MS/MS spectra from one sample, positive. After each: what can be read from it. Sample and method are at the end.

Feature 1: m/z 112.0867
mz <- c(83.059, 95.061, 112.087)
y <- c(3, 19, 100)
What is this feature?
Likely formula C5H9N3 ([M+H]+, ion C5H10N3+). (p = 0.96). Retention 16 s.
Chance of each structure for C5H9N3 [M+H]+: Betazole, NCCc1ccn[nH]1 (0.12) | Histamine, NCCc1c[nH]cn1 (0.08) | none of these (0.80)
Assigned peaks: m/z 83.059 C4H7N2+ loss of CH3N | m/z 95.061 C5H7N2+ loss of NH3 | m/z 112.087 C5H10N3+ precursor

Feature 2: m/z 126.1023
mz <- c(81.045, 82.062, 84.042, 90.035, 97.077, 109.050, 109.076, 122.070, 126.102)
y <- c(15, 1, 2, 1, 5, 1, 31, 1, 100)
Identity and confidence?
Likely formula C6H11N3 ([M+H]+, ion C6H12N3+). (p = 0.95). Retention 17 s.
Assigned peaks: m/z 81.045 C4H5N2+ loss of C2H7N | m/z 97.077 C5H9N2+ loss of CH3N | m/z 109.076 C6H9N2+ loss of NH3 | m/z 126.102 C6H12N3+ precursor

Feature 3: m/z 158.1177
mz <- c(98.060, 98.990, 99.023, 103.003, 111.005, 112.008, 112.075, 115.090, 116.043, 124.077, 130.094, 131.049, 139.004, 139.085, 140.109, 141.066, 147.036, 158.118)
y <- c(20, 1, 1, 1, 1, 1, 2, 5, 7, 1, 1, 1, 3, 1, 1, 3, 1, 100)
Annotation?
Likely formula C8H15NO2 ([M+H]+, ion C8H16NO2+). (p = 0.90). Retention 20 s.
Assigned peaks: m/z 98.060 C5H8NO+ loss of C3H8O | m/z 158.118 C8H16NO2+ precursor

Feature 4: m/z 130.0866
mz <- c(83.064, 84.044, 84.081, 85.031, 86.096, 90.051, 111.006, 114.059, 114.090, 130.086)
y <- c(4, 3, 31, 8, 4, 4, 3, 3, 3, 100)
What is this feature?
Likely formula C6H11NO2 ([M+H]+, ion C6H12NO2+). Class: Carboxylic acids and derivatives. (p = 0.91). Retention 22 s.
Chance of each structure for C6H11NO2 [M+H]+: cycloleucine, NC1(C(=O)O)CCCC1 (0.45) | none of these (0.55)
Assigned peaks: m/z 84.044 C4H6NO+ loss of C2H6O | m/z 84.081 C5H10N+ loss of CH2O2 | m/z 86.096 C5H12N+ loss of CO2 | m/z 130.086 C6H12NO2+ precursor

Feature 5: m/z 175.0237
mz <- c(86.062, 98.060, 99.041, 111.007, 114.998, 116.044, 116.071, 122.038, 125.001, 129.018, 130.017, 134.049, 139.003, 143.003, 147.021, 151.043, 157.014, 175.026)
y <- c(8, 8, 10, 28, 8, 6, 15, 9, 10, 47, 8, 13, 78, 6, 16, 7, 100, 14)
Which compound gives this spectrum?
Likely formula C6H6O6 ([M+H]+, ion C6H7O6+). (p = 0.93). Retention 25 s.
Assigned peaks: m/z 111.007 C5H3O3+ loss of CH2O2 + H2O | m/z 129.018 C5H5O4+ loss of CH2O2 | m/z 157.014 C6H5O5+ loss of H2O

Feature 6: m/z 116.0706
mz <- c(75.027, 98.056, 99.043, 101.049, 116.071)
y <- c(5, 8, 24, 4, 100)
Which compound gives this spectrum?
Ion formula C5H10NO2+; adduct and structure open. (p = 0.99). Retention 25 s.
Assigned peaks: m/z 99.043 C5H7O2+ loss of NH3 | m/z 116.071 C5H10NO2+ precursor

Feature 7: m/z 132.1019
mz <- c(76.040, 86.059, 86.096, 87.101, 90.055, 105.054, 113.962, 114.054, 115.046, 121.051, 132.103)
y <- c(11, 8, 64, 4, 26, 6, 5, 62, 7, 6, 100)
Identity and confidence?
Likely formula C6H13NO2 ([M+H]+, ion C6H14NO2+). Class: Carboxylic acids and derivatives. (p = 0.94). Retention 26 s.
Assigned peaks: m/z 76.040 C2H6NO2+ loss of C4H8 | m/z 86.059 C4H8NO+ loss of C2H6O | m/z 86.096 C5H12N+ loss of CH2O2 | m/z 90.055 C3H8NO2+ loss of C3H6 | m/z 132.103 C6H14NO2+ precursor

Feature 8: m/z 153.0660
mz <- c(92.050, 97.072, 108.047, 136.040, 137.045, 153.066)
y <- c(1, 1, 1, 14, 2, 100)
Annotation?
Likely formula C7H8N2O2 ([M+H]+, ion C7H9N2O2+). (p = 0.98). Retention 35 s.
Chance of each structure for C7H8N2O2 [M+H]+: N1-Methyl-4-pyridone-3-carboxamide, Cn1ccc(=O)c(C(N)=O)c1 (0.32) | none of these (0.68)
Assigned peaks: m/z 92.050 C6H6N+ loss of CH3NO2 | m/z 136.040 C7H6NO2+ loss of NH3 | m/z 153.066 C7H9N2O2+ precursor

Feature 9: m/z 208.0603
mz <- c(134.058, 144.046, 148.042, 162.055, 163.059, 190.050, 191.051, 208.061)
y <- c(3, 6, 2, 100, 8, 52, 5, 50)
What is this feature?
Likely formula C10H9NO4 ([M+H]+, ion C10H10NO4+). (p = 0.98). Retention 188 s.
Chance of each structure for C10H9NO4 [M+H]+: 2-(6-hydroxy-2-oxo-1,3-dihydroindol-3-yl)acetic acid, O=C(O)CC1C(=O)Nc2cc(O)ccc21 (0.08) | 2-(7-hydroxy-2-oxo-1,3-dihydroindol-3-yl)acetic acid, O=C(O)CC1C(=O)Nc2c(O)cccc21 (0.07) | 2-(5-hydroxy-2-oxo-1,3-dihydroindol-3-yl)acetic acid, O=C(O)CC1C(=O)Nc2ccc(O)cc21 (in silico) (0.05) | none of these (0.80)
Assigned peaks: m/z 144.046 C9H6NO+ loss of CH2O2 + H2O | m/z 162.055 C9H8NO2+ loss of CH2O2 | m/z 190.050 C10H8NO3+ loss of H2O | m/z 208.061 C10H10NO4+ precursor

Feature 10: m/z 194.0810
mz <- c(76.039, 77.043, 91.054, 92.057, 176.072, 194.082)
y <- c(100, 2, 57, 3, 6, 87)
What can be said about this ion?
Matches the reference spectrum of Phenylacetylglycine. Formula C10H11NO3, ion [M+H]+, structure O=C(O)CNC(=O)Cc1ccccc1. Compound class: Carboxylic acids and derivatives. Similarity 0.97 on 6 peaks. Retention 193 s.
Assigned peaks: m/z 76.039 C2H6NO2+ loss of C8H6O | m/z 91.054 C7H7+ benzyl/tropylium | m/z 176.072 C10H10NO2+ loss of H2O | m/z 194.082 C10H12NO3+ precursor

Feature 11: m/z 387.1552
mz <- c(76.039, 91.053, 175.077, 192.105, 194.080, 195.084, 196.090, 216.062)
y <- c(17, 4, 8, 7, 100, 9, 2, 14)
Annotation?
Ion formula C20H23N2O6+; adduct and structure open. (p = 0.99). Retention 194 s.
Assigned peaks: m/z 76.039 C2H6NO2+ | m/z 175.077 C11H11O2+ | m/z 194.080 C10H12NO3+ loss of C10H11NO3 | m/z 216.062 C9H12O6+•

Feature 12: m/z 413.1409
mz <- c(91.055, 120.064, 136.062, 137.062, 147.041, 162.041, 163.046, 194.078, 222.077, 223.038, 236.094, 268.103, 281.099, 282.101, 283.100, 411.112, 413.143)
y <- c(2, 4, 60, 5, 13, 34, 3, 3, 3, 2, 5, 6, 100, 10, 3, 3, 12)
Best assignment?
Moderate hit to N6-Threonylcarbamoyladenosine, n1cnc2c(ncn2C2OC(CO)C(O)C2O)c1NC(=O)NC(C(=O)O)C(C)O; C15H20N6O8 as [M+H]+. The formula is firmer than the structure. Class: Nucleosides, nucleotides, and analogues / Purine nucleosides. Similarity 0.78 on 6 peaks. Retention 198 s.
Assigned peaks: m/z 162.041 C6H4N5O+ | m/z 413.143 C15H21N6O8+ precursor

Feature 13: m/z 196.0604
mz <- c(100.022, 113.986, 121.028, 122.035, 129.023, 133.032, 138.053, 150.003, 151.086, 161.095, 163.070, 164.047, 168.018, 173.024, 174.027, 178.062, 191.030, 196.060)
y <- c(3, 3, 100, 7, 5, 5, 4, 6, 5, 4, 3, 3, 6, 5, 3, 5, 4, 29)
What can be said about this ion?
Ion formula C9H10NO4+; adduct and structure open. (p = 0.91). Retention 215 s.
Assigned peaks: m/z 121.028 C7H5O2+ loss of C2H5NO2 | m/z 196.060 C9H10NO4+ precursor

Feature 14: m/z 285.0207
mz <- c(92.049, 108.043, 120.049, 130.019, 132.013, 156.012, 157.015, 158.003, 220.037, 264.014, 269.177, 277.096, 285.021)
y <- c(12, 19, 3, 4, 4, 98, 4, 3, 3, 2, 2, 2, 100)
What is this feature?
Sulfachloropyridazine, Nc1ccc(S(=O)(=O)Nc2ccc(Cl)nn2)cc1 or a close isomer (C10H9ClN4O2S, [M+H]+). Class: Benzene and substituted derivatives. (p = 0.92). Retention 239 s.
Chance of each structure for C10H9ClN4O2S [M+H]+: Sulfachloropyridazine, Nc1ccc(S(=O)(=O)Nc2ccc(Cl)nn2)cc1 (0.44) | Sulfaclozine, Nc1ccc(S(=O)(=O)Nc2cncc(Cl)n2)cc1 (0.04) | none of these (0.52)
Assigned peaks: m/z 92.049 C6H6N+ loss of C4H4ClN3O2S | m/z 108.043 C4H4N4+• | m/z 156.012 C6H6NO2S+ loss of C4H4ClN3 | m/z 285.021 C10H10ClN4O2S+ precursor

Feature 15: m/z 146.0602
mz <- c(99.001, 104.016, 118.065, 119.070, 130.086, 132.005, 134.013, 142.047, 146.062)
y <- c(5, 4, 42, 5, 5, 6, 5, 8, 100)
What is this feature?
Ion formula C9H8NO+; adduct and structure open. (p = 0.98). Retention 246 s.
Assigned peaks: m/z 118.065 C8H8N+ loss of CO | m/z 146.062 C9H8NO+ precursor

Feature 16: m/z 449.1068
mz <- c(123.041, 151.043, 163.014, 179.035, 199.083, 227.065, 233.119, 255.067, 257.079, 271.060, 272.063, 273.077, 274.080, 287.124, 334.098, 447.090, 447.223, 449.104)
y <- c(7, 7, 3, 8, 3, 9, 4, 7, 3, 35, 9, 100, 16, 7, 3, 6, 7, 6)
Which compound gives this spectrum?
Ion formula C21H21O11+; adduct and structure open. (p = 0.97). Retention 253 s.
Assigned peaks: m/z 179.035 C9H7O4+ | m/z 255.067 C15H11O4+ loss of C6H10O7 | m/z 271.060 C15H11O5+ loss of C6H10O6 | m/z 273.077 C15H13O5+ loss of C6H8O6 | m/z 449.104 C21H21O11+ precursor

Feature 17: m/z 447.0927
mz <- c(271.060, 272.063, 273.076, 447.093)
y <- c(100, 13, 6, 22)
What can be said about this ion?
Likely formula C21H18O11 ([M+H]+, ion C21H19O11+). Class: Isoflavonoids. (p = 0.99). Retention 254 s.
Chance of each structure for C21H18O11 [M+H]+: O=C(O)C1OC(Oc2cc(O)c3c(=O)c(-c4ccc(O)cc4)coc3c2)C(O)C(O)C1O (0.16) | none of these (0.84)
Assigned peaks: m/z 271.060 C15H11O5+ loss of C6H8O6 | m/z 273.076 C15H13O5+ loss of C6H6O6 | m/z 447.093 C21H19O11+ precursor

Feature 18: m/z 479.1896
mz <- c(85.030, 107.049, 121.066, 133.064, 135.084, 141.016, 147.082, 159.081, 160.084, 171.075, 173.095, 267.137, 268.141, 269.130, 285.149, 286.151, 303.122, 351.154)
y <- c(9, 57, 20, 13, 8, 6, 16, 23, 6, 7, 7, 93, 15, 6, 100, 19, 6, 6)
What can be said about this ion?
Likely formula C24H30O10 ([M+H]+, ion C24H31O10+). Class: Lignan glycosides. (p = 0.95). Retention 260 s.
Chance of each structure for C24H30O10 [M+H]+: Enterodiol glucuronide, O=C(O)C1OC(Oc2cccc(CC(CO)C(CO)Cc3cccc(O)c3)c2)C(O)C(O)C1O (0.15) | none of these (0.85)
Assigned peaks: m/z 107.049 C7H7O+ | m/z 121.066 C8H9O+ | m/z 159.081 C11H11O+ | m/z 267.137 C18H19O2+ | m/z 285.149 C18H21O3+ loss of C6H10O7 | m/z 303.122 C17H19O5+ loss of C7H12O5

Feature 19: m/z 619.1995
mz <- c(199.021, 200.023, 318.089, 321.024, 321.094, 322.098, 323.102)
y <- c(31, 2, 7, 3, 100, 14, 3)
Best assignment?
Ion formula C28H36NaO14+; adduct and structure open. Class: Organooxygen compounds. (p = 0.99). Retention 261 s.
Assigned peaks: m/z 199.021 C6H8NaO6+ | m/z 321.094 C14H18NaO7+

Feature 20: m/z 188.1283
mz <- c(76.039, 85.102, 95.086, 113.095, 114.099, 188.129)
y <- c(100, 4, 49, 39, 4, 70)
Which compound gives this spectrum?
Likely formula C9H17NO3 ([M+H]+, ion C9H18NO3+). Class: Carboxylic acids and derivatives. (p = 0.98). Retention 265 s.
Chance of each structure for C9H17NO3 [M+H]+: N-Heptanoylglycine, CCCCCCC(=O)NCC(=O)O (0.08) | 4-methylhexanoylglycine, CCC(C)CCC(=O)NCC(=O)O (0.03) | none of these (0.89)
Assigned peaks: m/z 76.039 C2H6NO2+ loss of C7H12O | m/z 95.086 C7H11+ loss of C2H7NO3 | m/z 113.095 C7H13O+ loss of C2H5NO2 | m/z 188.129 C9H18NO3+ precursor

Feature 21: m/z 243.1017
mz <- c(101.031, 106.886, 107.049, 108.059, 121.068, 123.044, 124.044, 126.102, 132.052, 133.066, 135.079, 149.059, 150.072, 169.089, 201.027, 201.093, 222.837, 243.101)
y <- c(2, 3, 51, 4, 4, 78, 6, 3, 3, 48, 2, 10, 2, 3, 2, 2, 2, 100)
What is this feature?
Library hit: Equol; C15H14O3; [M+H]+; c12ccc(O)cc1OCC(c1ccc(O)cc1)C2. (Phenylpropanoids and polyketides > Isoflavonoids). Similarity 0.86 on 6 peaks. Retention 268 s.
Assigned peaks: m/z 107.049 C7H7O+ hydroxybenzyl | m/z 123.044 C7H7O2+ loss of C8H8O | m/z 133.066 C9H9O+ loss of C6H6O2 | m/z 149.059 C9H9O2+ (piece *C1COc2cc(O)ccc2C1) | m/z 243.101 C15H15O3+ precursor

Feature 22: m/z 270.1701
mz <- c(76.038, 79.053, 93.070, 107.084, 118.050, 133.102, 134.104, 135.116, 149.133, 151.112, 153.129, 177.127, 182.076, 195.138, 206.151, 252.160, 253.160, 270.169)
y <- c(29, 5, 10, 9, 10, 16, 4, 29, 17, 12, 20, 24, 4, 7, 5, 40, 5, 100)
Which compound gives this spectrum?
Likely formula C14H23NO4 ([M+H]+, ion C14H24NO4+). Class: Carboxylic acids and derivatives. (p = 0.86). Retention 269 s.
Assigned peaks: m/z 76.038 C2H6NO2+ loss of C12H18O2 | m/z 93.070 C7H9+ loss of C7H15NO4 | m/z 107.084 C8H11+ loss of C6H13NO4 | m/z 118.050 C4H8NO3+ loss of C10H16O | m/z 133.102 C10H13+ loss of C4H11NO4 | m/z 135.116 C10H15+ loss of C4H9NO4 | m/z 149.133 C11H17+ loss of C3H7NO4 | m/z 151.112 C10H15O+ loss of C4H9NO3 | m/z 153.129 C10H17O+ loss of C4H7NO3 | m/z 177.127 C12H17O+ loss of C2H7NO3 | m/z 195.138 C12H19O2+ loss of C2H5NO2 | m/z 252.160 C14H22NO3+ loss of H2O | m/z 270.169 C14H24NO4+ precursor

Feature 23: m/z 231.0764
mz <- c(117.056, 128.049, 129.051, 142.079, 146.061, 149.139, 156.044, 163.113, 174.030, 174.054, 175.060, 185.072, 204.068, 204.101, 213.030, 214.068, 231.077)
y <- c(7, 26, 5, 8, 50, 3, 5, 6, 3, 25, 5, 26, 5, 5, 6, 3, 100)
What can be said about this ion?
Likely formula C12H10N2O3 ([M+H]+, ion C12H11N2O3+). Class: Carboxylic acids and derivatives. (p = 0.95). Retention 278 s.
Chance of each structure for C12H10N2O3 [M+H]+: 2-(quinoline-2-carbonylamino)acetic acid, O=C(O)CNC(=O)c1ccc2ccccc2n1 (0.48) | 2-(isoquinoline-1-carbonylamino)acetic acid, O=C(O)CNC(=O)c1nccc2ccccc12 (in silico) (0.04) | none of these (0.48)
Assigned peaks: m/z 128.049 C9H6N+ loss of C3H5NO3 | m/z 142.079 C11H10+• | m/z 146.061 C9H8NO+ loss of C3H3NO2 | m/z 156.044 C10H6NO+ loss of C2H5NO2 | m/z 174.054 C10H8NO2+ loss of C2H3NO | m/z 185.072 C11H9N2O+ loss of CH2O2 | m/z 204.068 C11H10NO3+ loss of HCN | m/z 231.077 C12H11N2O3+ precursor

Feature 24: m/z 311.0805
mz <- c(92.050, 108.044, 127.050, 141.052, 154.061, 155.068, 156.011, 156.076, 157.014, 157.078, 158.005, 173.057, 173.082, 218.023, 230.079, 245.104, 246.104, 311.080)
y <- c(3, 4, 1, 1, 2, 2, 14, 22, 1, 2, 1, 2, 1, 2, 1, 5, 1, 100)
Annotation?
Sulfadimethoxine, COc1cc(NS(=O)(=O)c2ccc(N)cc2)nc(OC)n1 or a close isomer (C12H14N4O4S, [M+H]+). Class: Benzene and substituted derivatives. (p = 1.00). Retention 288 s.
Chance of each structure for C12H14N4O4S [M+H]+: Sulfadimethoxine, COc1cc(NS(=O)(=O)c2ccc(N)cc2)nc(OC)n1 (0.40) | sulphamoprine, COc1cc(OC)nc(NS(=O)(=O)c2ccc(N)cc2)n1 (0.09) | Sulfadoxine, COc1ncnc(NS(=O)(=O)c2ccc(N)cc2)c1OC (0.05) | none of these (0.46)
Assigned peaks: m/z 92.050 C6H6N+ | m/z 108.044 C6H6NO+ | m/z 154.061 C6H8N3O2+ loss of C6H7NO2S | m/z 156.011 C6H6NO2S+ loss of C6H9N3O2 | m/z 156.076 C6H10N3O2+ loss of C6H5NO2S | m/z 173.057 C6H9N2O4+ loss of C6H6N2S | m/z 218.023 C6H8N3O4S+ loss of C6H7N | m/z 245.104 C12H13N4O2+ loss of H2O2S | m/z 311.080 C12H15N4O4S+ precursor

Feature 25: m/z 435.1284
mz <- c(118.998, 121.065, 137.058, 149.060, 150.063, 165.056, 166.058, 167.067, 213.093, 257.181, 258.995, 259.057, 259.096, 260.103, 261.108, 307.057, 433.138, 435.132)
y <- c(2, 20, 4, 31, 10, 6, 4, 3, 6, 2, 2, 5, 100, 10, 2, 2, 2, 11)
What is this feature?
Likely formula C21H22O10 ([M+H]+, ion C21H23O10+). Class: Stilbenes. (p = 0.95). Retention 291 s.
Chance of each structure for C21H22O10 [M+H]+: CC(C(=O)c1ccc(OC2OC(C(=O)O)C(O)C(O)C2O)cc1O)c1ccc(O)cc1 (0.22) | O=C(CCc1ccccc1O)c1cc(OC2OC(C(=O)O)C(O)C(O)C2O)ccc1O (0.06) | O=C(CCc1ccccc1O)c1cc(O)ccc1OC1OC(C(=O)O)C(O)C(O)C1O (0.04) | none of these (0.68)
Assigned peaks: m/z 121.065 C8H9O+ | m/z 149.060 C9H9O2+ | m/z 165.056 C9H9O3+ | m/z 213.093 C14H13O2+ | m/z 259.096 C15H15O4+ loss of C6H8O6 | m/z 435.132 C21H23O10+ precursor

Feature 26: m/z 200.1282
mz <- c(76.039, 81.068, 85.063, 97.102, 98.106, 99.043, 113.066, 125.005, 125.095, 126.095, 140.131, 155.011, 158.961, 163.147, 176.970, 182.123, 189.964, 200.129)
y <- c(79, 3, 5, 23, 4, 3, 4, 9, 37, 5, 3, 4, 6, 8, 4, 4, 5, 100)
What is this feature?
Likely formula C10H17NO3 ([M+H]+, ion C10H18NO3+). Class: Carboxylic acids and derivatives. (p = 0.91). Retention 304 s.
Assigned peaks: m/z 76.039 C2H6NO2+ loss of C8H12O | m/z 97.102 C7H13+ loss of C3H5NO3 | m/z 99.043 C5H7O2+ loss of C5H11NO | m/z 125.095 C8H13O+ loss of C2H5NO2 | m/z 200.129 C10H18NO3+ precursor

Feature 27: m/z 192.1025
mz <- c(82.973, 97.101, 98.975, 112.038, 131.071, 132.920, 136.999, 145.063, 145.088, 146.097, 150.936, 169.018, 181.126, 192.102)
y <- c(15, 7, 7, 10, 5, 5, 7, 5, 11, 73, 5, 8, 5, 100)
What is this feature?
Ion formula C11H14NO2+; adduct and structure open. (p = 0.94). Retention 308 s.
Assigned peaks: m/z 145.088 C10H11N+• | m/z 146.097 C10H12N+ loss of CH2O2 | m/z 192.102 C11H14NO2+ precursor

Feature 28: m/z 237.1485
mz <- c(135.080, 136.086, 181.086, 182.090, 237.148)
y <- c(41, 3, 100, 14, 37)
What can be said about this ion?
Ion formula C14H21O3+; adduct and structure open. (p = 1.00). Retention 317 s.
Assigned peaks: m/z 135.080 C9H11O+ loss of C5H10O2 | m/z 181.086 C10H13O3+ loss of C4H8 | m/z 237.148 C14H21O3+ precursor

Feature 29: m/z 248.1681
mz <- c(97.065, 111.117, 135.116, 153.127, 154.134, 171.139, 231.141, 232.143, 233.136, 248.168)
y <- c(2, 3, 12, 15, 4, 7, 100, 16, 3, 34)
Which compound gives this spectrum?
Ion formula probably C12H26NO2S+. (p = 0.80). Retention 327 s.
Assigned peaks: m/z 135.116 C10H15+ loss of C2H11NO2S | m/z 153.127 C10H17O+ loss of C2H9NOS | m/z 171.139 C10H19O2+ loss of C2H7NS | m/z 231.141 C12H23O2S+ loss of NH3 | m/z 248.168 C12H26NO2S+ precursor

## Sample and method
Sample origin: Mus musculus
Acquired on: maXis
Study design: Metabolomics of a mouse model of autism induced by maternal immune stimulation (poly I:C) in pregnant mice, with offspring or dams carrying or not Streptococcus colonization. Many tissues and biofluids (feces, brain, liver, placenta, intestine, serum, urine) were sampled.
This injection: material: urine; treatment: poly I:C, Streptococcus
Study: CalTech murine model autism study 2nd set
